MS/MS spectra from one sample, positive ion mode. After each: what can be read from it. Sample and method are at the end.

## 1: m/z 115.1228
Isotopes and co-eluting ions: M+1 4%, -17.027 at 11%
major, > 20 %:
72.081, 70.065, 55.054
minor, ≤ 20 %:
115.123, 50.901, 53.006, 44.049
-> Likely formula C6H14N2 ([M+H]+, ion C6H15N2+). Observed at 403 s. CE 50.
Ranked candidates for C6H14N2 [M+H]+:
  2,4,5-trimethylimidazolidine, CC1NC(C)C(C)N1, p=0.05
  2-methyl-1,3-diazepane, CC1NCCCCN1, p=0.04
  N'-ethenylbutane-1,4-diamine, C=CNCCCCN, p=0.04
  2-(aziridin-1-yl)-2-methylpropan-1-amine, CC(C)(CN)N1CC1, p=0.03
  other, p=0.84

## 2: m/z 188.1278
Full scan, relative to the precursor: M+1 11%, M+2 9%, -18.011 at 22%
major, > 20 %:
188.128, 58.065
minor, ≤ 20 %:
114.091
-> Composition C9H18NO3+; not identified further. Observed at 404 s. CE 50.

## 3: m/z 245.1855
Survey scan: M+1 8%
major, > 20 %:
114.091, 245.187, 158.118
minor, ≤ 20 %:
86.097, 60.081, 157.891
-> Likely formula C12H24N2O3 ([M+H]+, ion C12H25N2O3+). Observed at 404 s. CE 50.

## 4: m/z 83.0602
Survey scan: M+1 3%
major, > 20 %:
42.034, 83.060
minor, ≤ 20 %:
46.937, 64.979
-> Composition C4H7N2+; not identified further. Observed at 404 s. CE 50.

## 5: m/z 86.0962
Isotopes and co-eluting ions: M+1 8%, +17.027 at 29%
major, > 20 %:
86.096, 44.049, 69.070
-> Composition C5H12N+; not identified further. Possibly formed in the source. Observed at 404 s. CE 50.

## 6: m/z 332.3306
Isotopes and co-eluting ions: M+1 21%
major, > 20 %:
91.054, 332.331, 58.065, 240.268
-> [M]+ of C23H42N: Benzyl-dimethyl-tetradecylammonium, CCCCCCCCCCCCCC[N+](C)(C)Cc1ccccc1, or an isomer much like it. Observed at 405 s. CE 50.
Ranked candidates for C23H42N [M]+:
  Benzyl-dimethyl-tetradecylammonium, CCCCCCCCCCCCCC[N+](C)(C)Cc1ccccc1, p=0.97
  other, p=0.03

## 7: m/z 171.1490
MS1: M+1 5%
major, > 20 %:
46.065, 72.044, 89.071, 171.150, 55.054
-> Best structure, with high confidence: 3-Cyclohexyl-1,1-dimethylurea, CN(C)C(=O)NC1CCCCC1 (C9H18N2O, [M+H]+). Observed at 405 s. CE 50.
Ranked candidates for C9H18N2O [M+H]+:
  3-Cyclohexyl-1,1-dimethylurea, CN(C)C(=O)NC1CCCCC1, p=0.92
  other, p=0.08

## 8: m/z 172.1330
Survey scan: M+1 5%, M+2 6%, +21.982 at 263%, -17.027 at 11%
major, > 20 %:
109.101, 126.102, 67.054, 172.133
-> Composition C9H18NO2+; not identified further. Observed at 405 s. CE 50.

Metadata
Sample origin: Homo sapiens (uninfected)
Mass spectrometer: Thermo Orbitrap Exploris 240
Time: 12 h
Material: red blood cells
Health: uninfected
Dose: 41 µM
Sample: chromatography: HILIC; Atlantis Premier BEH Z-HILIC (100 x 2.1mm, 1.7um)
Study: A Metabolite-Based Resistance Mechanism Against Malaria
